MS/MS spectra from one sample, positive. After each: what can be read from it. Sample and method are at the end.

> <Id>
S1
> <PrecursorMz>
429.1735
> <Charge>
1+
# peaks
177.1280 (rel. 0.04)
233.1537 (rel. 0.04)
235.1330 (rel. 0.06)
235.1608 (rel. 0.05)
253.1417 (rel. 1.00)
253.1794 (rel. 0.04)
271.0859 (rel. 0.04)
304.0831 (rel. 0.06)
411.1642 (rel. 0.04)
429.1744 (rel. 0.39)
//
C18H30NaO10+; most likely C18H30O10 as [M+Na]+. No structure assigned. Energy setting: 25.
Fragment ions: 429.1744: precursor; 253.1417: C12H22NaO4+; 235.1330: C14H19O3+; 233.1537: C15H21O2+; 177.1280: C12H17O+

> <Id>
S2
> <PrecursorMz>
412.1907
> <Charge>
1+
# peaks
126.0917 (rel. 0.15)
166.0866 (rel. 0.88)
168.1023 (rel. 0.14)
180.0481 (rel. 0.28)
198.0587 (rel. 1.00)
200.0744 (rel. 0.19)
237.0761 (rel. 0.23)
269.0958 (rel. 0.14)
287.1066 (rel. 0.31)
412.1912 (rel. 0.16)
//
Ion formula C19H30N3O5S+; adduct and structure open. Energy setting: 30.
Fragment ions: 412.1912: precursor; 287.1066: C12H19N2O4S+; 269.0958: C12H17N2O3S+; 237.0761: C12H13O5+; 200.0744: C9H14NO2S+; 198.0587: C9H12NO2S+; 180.0481: C9H10NOS+; 168.1023: C9H14NO2+; 166.0866: C9H12NO2+; 126.0917: C7H12NO+

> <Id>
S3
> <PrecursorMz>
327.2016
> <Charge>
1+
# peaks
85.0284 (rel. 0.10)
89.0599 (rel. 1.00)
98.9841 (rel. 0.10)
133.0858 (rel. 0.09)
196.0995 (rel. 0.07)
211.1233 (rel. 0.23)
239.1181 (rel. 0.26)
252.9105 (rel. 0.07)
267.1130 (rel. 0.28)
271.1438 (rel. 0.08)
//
C14H30O8, seen as [M+H]+; assigned to heptaethylene glycol, OCCOCCOCCOCCOCCOCCOCCO. Class: Organooxygen compounds. Energy setting: 40.
Fragment ions: 133.0858: C6H13O3+ from *CCOCCOCCO; 89.0599: C4H9O2+ from *CCOCCO; 85.0284: C4H5O2+
Structure candidates for C14H30O8 [M+H]+, most likely first: heptaethylene glycol, OCCOCCOCCOCCOCCOCCOCCO: 1.00; something else: 0.00

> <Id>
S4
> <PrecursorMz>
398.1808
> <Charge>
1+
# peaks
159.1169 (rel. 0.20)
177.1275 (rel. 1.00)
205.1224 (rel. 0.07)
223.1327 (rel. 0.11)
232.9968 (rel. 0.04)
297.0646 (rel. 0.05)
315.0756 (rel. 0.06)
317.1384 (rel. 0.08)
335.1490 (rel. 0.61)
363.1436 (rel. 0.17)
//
Ion formula C19H28NO8+; adduct and structure open. This ion alone may not settle the call. Energy setting: 20.
Fragment ions: 363.1436: C19H23O7+ (loss of H2O + NH3); 335.1490: C18H23O6+ (loss of CH5NO2); 317.1384: C18H21O5+ (loss of CH7NO3); 223.1327: C13H19O3+; 205.1224: C13H17O2+; 177.1275: C12H17O+; 159.1169: C12H15+

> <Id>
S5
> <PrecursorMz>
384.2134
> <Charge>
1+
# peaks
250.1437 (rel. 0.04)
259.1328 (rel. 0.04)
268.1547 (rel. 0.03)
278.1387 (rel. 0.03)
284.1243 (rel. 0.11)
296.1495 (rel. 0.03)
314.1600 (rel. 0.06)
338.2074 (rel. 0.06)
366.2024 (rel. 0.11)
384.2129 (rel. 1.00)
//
Ion formula C18H30N3O6+; adduct and structure open. Energy setting: 25.
Fragment ions: 384.2129: precursor; 366.2024: C18H28N3O5+ (loss of H2O); 338.2074: C17H28N3O4+ (loss of CH2O2); 314.1600: C15H24NO6+ (loss of C3H6N2); 296.1495: C15H22NO5+ (loss of C3H8N2O); 284.1243: C12H18N3O5+; 278.1387: C15H20NO4+; 268.1547: C14H22NO4+; 259.1328: C16H19O3+; 250.1437: C14H20NO3+

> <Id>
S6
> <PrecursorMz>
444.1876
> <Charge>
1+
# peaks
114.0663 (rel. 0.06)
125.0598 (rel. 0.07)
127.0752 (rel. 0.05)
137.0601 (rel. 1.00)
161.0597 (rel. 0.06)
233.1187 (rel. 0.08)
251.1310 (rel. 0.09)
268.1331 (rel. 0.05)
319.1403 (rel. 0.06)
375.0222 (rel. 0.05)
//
C20H30NO10+; most likely C20H26O10 as [M+NH4]+. No structure assigned. Class: Organooxygen compounds. Energy setting: 30.
Fragment ions: 268.1331: C17H18NO2+; 161.0597: C10H9O2+; 137.0601: C8H9O2+; 127.0752: C7H11O2+; 125.0598: C7H9O2+

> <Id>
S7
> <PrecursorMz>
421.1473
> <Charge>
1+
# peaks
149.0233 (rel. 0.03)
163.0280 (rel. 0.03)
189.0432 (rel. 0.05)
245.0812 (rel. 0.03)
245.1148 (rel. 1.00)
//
C19H26NaO9+; most likely C19H26O9 as [M+Na]+. No structure assigned. This ion alone may not settle the call. Energy setting: 40.
Fragment ions: 245.1148: C13H18NaO3+

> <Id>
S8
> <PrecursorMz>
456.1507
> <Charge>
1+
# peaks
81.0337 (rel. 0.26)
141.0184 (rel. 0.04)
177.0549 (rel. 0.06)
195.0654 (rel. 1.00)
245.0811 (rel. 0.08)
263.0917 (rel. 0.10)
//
C20H26NO11+; most likely C20H22O11 as [M+NH4]+. No structure assigned. Class: Organooxygen compounds. Energy setting: 30.
Fragment ions: 263.0917: C14H15O5+; 245.0811: C14H13O4+; 195.0654: C10H11O4+; 177.0549: C10H9O3+; 81.0337: C5H5O+

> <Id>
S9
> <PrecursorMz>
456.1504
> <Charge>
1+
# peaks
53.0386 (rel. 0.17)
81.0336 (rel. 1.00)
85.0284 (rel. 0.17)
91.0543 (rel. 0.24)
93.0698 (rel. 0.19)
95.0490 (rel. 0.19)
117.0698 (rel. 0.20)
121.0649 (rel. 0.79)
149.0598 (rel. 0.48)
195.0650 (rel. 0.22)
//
Best ion formula, uncertain: C20H26NO11+. Energy setting: 80.
Fragment ions: 195.0650: C10H11O4+; 149.0598: C9H9O2+; 121.0649: C8H9O+; 117.0698: C9H9+; 95.0490: C6H7O+; 93.0698: C7H9+; 91.0543: C7H7+; 85.0284: C4H5O2+; 81.0336: C5H5O+; 53.0386: C4H5+

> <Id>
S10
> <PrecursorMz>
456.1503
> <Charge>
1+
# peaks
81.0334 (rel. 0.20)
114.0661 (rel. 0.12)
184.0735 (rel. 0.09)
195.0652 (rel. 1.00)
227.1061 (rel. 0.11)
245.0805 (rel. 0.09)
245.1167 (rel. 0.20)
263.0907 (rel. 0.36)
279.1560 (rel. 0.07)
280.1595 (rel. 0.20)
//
C20H26NO11+; most likely C20H22O11 as [M+NH4]+. No structure assigned. Energy setting: 25.
Fragment ions: 245.1167: C15H17O3+; 245.0805: C14H13O4+; 227.1061: C15H15O2+; 195.0652: C10H11O4+; 81.0334: C5H5O+

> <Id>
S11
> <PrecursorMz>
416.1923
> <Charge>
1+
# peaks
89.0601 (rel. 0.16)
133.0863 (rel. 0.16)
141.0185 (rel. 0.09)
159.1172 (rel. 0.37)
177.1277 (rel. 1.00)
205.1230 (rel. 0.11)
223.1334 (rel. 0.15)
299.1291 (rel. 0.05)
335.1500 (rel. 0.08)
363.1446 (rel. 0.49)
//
C19H30NO9+; most likely C19H26O9 as [M+NH4]+. No structure assigned. Energy setting: 20.
Fragment ions: 363.1446: C19H23O7+ (loss of 2 H2O + NH3); 335.1500: C18H23O6+ (loss of CH7NO3); 299.1291: C18H19O4+; 223.1334: C13H19O3+; 205.1230: C13H17O2+; 177.1277: C12H17O+; 159.1172: C12H15+; 141.0185: C6H5O4+; 133.0863: C6H13O3+; 89.0601: C4H9O2+

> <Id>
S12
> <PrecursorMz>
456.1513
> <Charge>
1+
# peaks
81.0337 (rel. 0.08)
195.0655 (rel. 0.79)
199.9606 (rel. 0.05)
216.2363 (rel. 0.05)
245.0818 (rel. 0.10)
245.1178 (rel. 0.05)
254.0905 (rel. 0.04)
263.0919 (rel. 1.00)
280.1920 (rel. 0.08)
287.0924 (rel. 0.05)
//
C20H26NO11+; most likely C20H22O11 as [M+NH4]+. No structure assigned. Class: Organooxygen compounds. Energy setting: 20.
Fragment ions: 287.0924: C16H15O5+; 263.0919: C14H15O5+; 245.1178: C15H17O3+; 245.0818: C14H13O4+; 195.0655: C10H11O4+; 81.0337: C5H5O+

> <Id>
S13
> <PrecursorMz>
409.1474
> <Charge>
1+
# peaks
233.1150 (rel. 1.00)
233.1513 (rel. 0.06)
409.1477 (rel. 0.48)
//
C18H26NaO9+; most likely C18H26O9 as [M+Na]+. No structure assigned. Energy setting: 15.
Fragment ions: 409.1477: precursor; 233.1513: C13H22NaO2+; 233.1150: C12H18NaO3+

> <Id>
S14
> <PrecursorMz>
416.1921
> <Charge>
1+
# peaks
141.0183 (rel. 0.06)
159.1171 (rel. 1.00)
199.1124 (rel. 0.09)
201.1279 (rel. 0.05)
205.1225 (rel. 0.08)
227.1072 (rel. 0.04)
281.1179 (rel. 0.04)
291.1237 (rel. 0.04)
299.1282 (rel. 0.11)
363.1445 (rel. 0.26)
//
C19H30NO9+; most likely C19H26O9 as [M+NH4]+. No structure assigned. Energy setting: 25.
Fragment ions: 363.1445: C19H23O7+ (loss of 2 H2O + NH3); 299.1282: C18H19O4+; 291.1237: C16H19O5+; 281.1179: C18H17O3+; 227.1072: C15H15O2+; 205.1225: C13H17O2+; 201.1279: C14H17O+; 199.1124: C14H15O+; 159.1171: C12H15+; 141.0183: C6H5O4+

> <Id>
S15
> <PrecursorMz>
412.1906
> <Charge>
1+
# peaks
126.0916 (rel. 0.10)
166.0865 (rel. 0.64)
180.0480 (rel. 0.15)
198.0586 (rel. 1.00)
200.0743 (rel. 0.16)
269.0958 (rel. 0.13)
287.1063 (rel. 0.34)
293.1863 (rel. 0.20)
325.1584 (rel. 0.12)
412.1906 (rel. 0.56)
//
Ion formula C19H30N3O5S+; adduct and structure open. Energy setting: 25.
Fragment ions: 412.1906: precursor; 325.1584: C16H25N2O3S+ (loss of C3H5NO2); 293.1863: C16H25N2O3+; 287.1063: C12H19N2O4S+; 269.0958: C12H17N2O3S+; 200.0743: C9H14NO2S+; 198.0586: C9H12NO2S+; 180.0480: C9H10NOS+; 166.0865: C9H12NO2+; 126.0916: C7H12NO+

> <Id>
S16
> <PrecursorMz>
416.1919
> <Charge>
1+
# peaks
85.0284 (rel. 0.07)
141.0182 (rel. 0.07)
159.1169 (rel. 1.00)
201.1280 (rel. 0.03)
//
C19H30NO9+; most likely C19H26O9 as [M+NH4]+. No structure assigned. Energy setting: 40.
Fragment ions: 159.1169: C12H15+; 141.0182: C6H5O4+; 85.0284: C4H5O2+

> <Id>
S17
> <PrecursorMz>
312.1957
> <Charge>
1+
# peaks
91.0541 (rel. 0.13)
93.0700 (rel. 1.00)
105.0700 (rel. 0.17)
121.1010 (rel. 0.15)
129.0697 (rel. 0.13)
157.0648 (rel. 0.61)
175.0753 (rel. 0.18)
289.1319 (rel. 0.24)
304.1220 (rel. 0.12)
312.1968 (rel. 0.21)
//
Ion formula C20H26NO2+; adduct and structure open. Energy setting: 25.
Fragment ions: 312.1968: precursor; 175.0753: C11H11O2+; 157.0648: C11H9O+; 129.0697: C10H9+; 121.1010: C9H13+; 105.0700: C8H9+; 93.0700: C7H9+; 91.0541: C7H7+

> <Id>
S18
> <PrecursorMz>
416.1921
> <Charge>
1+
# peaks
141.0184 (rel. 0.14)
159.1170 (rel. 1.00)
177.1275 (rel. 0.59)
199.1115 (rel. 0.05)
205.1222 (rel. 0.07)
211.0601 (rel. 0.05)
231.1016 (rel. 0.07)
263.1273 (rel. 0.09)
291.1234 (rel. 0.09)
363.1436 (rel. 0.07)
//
C19H30NO9+; most likely C19H26O9 as [M+NH4]+. No structure assigned. Energy setting: 30.
Fragment ions: 363.1436: C19H23O7+ (loss of 2 H2O + NH3); 291.1234: C16H19O5+; 263.1273: C15H19O4+; 211.0601: C10H11O5+; 205.1222: C13H17O2+; 199.1115: C14H15O+; 177.1275: C12H17O+; 159.1170: C12H15+; 141.0184: C6H5O4+

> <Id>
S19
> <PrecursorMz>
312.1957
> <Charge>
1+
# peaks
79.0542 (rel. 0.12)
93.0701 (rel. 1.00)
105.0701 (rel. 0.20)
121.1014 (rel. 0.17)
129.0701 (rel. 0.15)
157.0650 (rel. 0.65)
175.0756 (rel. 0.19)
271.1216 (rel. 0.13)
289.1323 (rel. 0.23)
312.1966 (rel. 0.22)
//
Ion formula C20H26NO2+; adduct and structure open. Energy setting: 25.
Fragment ions: 312.1966: precursor; 175.0756: C11H11O2+; 157.0650: C11H9O+; 129.0701: C10H9+; 121.1014: C9H13+; 105.0701: C8H9+; 93.0701: C7H9+; 79.0542: C6H7+

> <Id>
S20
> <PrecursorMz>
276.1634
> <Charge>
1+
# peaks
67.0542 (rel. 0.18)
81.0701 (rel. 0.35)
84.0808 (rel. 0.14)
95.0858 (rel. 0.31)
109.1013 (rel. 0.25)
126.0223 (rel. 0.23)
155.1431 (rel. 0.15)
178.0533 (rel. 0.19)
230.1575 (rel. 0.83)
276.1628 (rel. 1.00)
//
Ion formula C13H26NO3S+; adduct and structure open. Energy setting: 30.
Fragment ions: 276.1628: precursor; 230.1575: C12H24NOS+ (loss of CH2O2); 178.0533: C6H12NO3S+ (loss of C7H14); 155.1431: C10H19O+; 126.0223: C2H8NO3S+; 109.1013: C8H13+; 95.0858: C7H11+; 84.0808: C5H10N+; 81.0701: C6H9+; 67.0542: C5H7+

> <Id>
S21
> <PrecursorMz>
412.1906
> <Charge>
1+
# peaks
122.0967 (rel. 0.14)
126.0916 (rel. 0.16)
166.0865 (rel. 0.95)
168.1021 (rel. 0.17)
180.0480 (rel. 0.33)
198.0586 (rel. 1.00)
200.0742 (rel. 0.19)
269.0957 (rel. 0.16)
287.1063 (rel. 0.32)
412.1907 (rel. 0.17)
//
Ion formula C19H30N3O5S+; adduct and structure open. Energy setting: 30.
Fragment ions: 412.1907: precursor; 287.1063: C12H19N2O4S+; 269.0957: C12H17N2O3S+; 200.0742: C9H14NO2S+; 198.0586: C9H12NO2S+; 180.0480: C9H10NOS+; 168.1021: C9H14NO2+; 166.0865: C9H12NO2+; 126.0916: C7H12NO+; 122.0967: C8H12N+

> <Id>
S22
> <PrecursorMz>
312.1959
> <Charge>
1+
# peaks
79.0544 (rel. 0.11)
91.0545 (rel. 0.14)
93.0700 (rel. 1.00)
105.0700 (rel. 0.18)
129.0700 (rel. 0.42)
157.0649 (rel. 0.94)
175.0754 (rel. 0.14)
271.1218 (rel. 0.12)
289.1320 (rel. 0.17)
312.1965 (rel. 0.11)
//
Ion formula C20H26NO2+; adduct and structure open. Energy setting: 30.
Fragment ions: 312.1965: precursor; 175.0754: C11H11O2+; 157.0649: C11H9O+; 129.0700: C10H9+; 105.0700: C8H9+; 93.0700: C7H9+; 91.0545: C7H7+; 79.0544: C6H7+

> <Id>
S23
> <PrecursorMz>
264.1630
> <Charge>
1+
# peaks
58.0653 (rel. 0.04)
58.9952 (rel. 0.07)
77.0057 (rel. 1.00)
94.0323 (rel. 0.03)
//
Best formula C12H25NO3S as [M+H]+; not identified further. Energy setting: 50.
Fragment ions: 77.0057: C2H5OS+; 58.9952: C2H3S+; 58.0653: C3H8N+

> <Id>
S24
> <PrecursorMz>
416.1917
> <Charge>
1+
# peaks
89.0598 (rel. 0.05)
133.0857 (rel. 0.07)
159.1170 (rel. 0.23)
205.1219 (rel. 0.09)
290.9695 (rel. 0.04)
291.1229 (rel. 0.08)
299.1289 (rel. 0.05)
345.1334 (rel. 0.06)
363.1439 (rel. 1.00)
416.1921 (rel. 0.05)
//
C19H30NO9+; most likely C19H26O9 as [M+NH4]+. No structure assigned. Energy setting: 15.
Fragment ions: 416.1921: precursor; 363.1439: C19H23O7+ (loss of 2 H2O + NH3); 345.1334: C19H21O6+ (loss of H9NO3); 299.1289: C18H19O4+; 291.1229: C16H19O5+; 205.1219: C13H17O2+; 159.1170: C12H15+; 133.0857: C6H13O3+; 89.0598: C4H9O2+

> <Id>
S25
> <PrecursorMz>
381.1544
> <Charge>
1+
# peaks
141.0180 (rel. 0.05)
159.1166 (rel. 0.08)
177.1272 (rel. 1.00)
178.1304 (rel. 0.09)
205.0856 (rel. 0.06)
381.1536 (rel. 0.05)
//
Ion formula C19H25O8+; adduct and structure open. Energy setting: 20.
Fragment ions: 381.1536: precursor; 205.0856: C12H13O3+; 177.1272: C12H17O+; 159.1166: C12H15+; 141.0180: C6H5O4+

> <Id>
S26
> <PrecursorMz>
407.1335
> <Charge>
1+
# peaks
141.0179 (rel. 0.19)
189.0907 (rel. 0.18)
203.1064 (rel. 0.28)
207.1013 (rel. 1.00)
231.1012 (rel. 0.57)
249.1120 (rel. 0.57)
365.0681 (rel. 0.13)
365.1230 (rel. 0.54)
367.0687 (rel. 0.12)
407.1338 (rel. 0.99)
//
Ion formula C20H23O9+; adduct and structure open. Energy setting: 20.
Fragment ions: 407.1338: precursor; 365.1230: C18H21O8+ (loss of C2H2O); 249.1120: C14H17O4+; 231.1012: C14H15O3+; 207.1013: C12H15O3+; 203.1064: C13H15O2+; 189.0907: C12H13O2+; 141.0179: C6H5O4+

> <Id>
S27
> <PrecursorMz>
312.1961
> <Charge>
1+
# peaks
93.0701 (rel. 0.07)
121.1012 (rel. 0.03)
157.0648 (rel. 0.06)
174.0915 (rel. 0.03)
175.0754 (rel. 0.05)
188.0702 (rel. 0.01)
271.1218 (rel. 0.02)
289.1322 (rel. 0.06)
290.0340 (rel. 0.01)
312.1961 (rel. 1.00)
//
Ion formula C20H26NO2+; adduct and structure open. Energy setting: 10.
Fragment ions: 312.1961: precursor; 188.0702: C11H10NO2+; 175.0754: C11H11O2+; 174.0915: C11H12NO+; 157.0648: C11H9O+; 121.1012: C9H13+; 93.0701: C7H9+

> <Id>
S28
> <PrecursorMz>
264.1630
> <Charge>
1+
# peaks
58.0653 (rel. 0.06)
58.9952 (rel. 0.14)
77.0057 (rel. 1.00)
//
Level 4: C12H25NO3S | [M+H]+. Energy setting: 60.
Fragment ions: 77.0057: C2H5OS+; 58.9952: C2H3S+; 58.0653: C3H8N+

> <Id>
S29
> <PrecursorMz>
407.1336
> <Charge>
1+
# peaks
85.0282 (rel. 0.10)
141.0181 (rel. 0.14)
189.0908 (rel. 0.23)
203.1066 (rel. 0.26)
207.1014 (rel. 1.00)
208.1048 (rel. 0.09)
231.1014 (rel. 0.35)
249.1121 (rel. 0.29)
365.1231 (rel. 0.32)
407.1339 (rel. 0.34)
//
Ion formula C20H23O9+; adduct and structure open. Energy setting: 25.
Fragment ions: 407.1339: precursor; 365.1231: C18H21O8+ (loss of C2H2O); 249.1121: C14H17O4+; 231.1014: C14H15O3+; 207.1014: C12H15O3+; 203.1066: C13H15O2+; 189.0908: C12H13O2+; 141.0181: C6H5O4+; 85.0282: C4H5O2+

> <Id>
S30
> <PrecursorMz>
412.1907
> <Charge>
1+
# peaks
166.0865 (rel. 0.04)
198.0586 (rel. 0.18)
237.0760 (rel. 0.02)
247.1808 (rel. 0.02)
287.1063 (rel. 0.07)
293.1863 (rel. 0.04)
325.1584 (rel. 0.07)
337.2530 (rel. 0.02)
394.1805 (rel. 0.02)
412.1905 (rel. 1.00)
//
Ion formula C19H30N3O5S+; adduct and structure open. Class: Carboxylic acids and derivatives. Energy setting: 15.
Fragment ions: 412.1905: precursor; 394.1805: C19H28N3O4S+ (loss of H2O); 325.1584: C16H25N2O3S+ (loss of C3H5NO2); 293.1863: C16H25N2O3+; 287.1063: C12H19N2O4S+; 247.1808: C15H23N2O+; 237.0760: C12H13O5+; 198.0586: C9H12NO2S+; 166.0865: C9H12NO2+

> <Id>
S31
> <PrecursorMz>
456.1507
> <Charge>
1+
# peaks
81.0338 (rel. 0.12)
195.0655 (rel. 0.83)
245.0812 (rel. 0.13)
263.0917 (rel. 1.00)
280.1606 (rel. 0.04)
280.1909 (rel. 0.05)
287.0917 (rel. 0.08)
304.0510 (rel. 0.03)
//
C20H26NO11+; most likely C20H22O11 as [M+NH4]+. No structure assigned. Class: Organooxygen compounds. Energy setting: 20.
Fragment ions: 287.0917: C16H15O5+; 263.0917: C14H15O5+; 245.0812: C14H13O4+; 195.0655: C10H11O4+; 81.0338: C5H5O+

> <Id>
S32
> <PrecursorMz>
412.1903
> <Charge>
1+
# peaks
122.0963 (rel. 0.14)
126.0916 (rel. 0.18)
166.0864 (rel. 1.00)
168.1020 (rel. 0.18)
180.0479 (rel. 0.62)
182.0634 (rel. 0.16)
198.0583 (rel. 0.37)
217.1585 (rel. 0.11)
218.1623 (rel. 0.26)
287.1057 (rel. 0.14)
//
Ion formula C19H30N3O5S+; adduct and structure open. Energy setting: 40.
Fragment ions: 287.1057: C12H19N2O4S+; 217.1585: C15H21O+; 198.0583: C9H12NO2S+; 182.0634: C9H12NOS+; 180.0479: C9H10NOS+; 168.1020: C9H14NO2+; 166.0864: C9H12NO2+; 126.0916: C7H12NO+; 122.0963: C8H12N+

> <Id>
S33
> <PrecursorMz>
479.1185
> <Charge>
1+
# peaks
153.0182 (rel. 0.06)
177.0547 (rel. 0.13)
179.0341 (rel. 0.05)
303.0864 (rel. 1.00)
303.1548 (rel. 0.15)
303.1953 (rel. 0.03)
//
Ion formula C22H23O12+; adduct and structure open. Class: Flavonoids. Energy setting: 30.
Fragment ions: 303.0864: C16H15O6+; 179.0341: C9H7O4+; 177.0547: C10H9O3+; 153.0182: C7H5O4+

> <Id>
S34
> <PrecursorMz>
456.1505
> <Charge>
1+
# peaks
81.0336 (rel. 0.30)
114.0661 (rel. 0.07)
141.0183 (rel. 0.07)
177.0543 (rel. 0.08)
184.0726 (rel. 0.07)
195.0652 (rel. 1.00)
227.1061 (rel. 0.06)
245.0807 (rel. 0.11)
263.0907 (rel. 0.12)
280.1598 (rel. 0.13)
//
C20H26NO11+; most likely C20H22O11 as [M+NH4]+. No structure assigned. Energy setting: 30.
Fragment ions: 245.0807: C14H13O4+; 227.1061: C15H15O2+; 195.0652: C10H11O4+; 177.0543: C10H9O3+; 141.0183: C6H5O4+; 81.0336: C5H5O+

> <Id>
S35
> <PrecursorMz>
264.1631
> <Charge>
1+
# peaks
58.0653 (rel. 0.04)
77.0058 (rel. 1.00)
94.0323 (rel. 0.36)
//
Level 4: C12H25NO3S | [M+H]+. Energy setting: 30.
Fragment ions: 94.0323: C2H8NOS+; 77.0058: C2H5OS+; 58.0653: C3H8N+

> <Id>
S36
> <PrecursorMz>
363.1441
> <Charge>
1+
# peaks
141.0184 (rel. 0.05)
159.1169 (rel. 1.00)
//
Best ion formula, uncertain: C19H23O7+. Energy setting: 25.
Fragment ions: 159.1169: C12H15+; 141.0184: C6H5O4+

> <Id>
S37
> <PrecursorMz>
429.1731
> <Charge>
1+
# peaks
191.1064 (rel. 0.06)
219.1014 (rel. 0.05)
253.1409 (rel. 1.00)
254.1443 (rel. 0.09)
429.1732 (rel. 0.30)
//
Ion formula C18H30NaO10+; adduct and structure open. Energy setting: 20.
Fragment ions: 429.1732: precursor; 253.1409: C12H22NaO4+; 219.1014: C13H15O3+; 191.1064: C12H15O2+

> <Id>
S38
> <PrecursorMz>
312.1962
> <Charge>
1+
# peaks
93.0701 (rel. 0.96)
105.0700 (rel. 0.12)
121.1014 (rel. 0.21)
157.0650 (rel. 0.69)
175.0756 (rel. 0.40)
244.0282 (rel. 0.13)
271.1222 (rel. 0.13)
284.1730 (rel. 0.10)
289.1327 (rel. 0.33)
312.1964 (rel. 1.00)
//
Ion formula C20H26NO2+; adduct and structure open. Energy setting: 20.
Fragment ions: 312.1964: precursor; 175.0756: C11H11O2+; 157.0650: C11H9O+; 121.1014: C9H13+; 105.0700: C8H9+; 93.0701: C7H9+

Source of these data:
Organism listed for the study: Homo sapiens
Title: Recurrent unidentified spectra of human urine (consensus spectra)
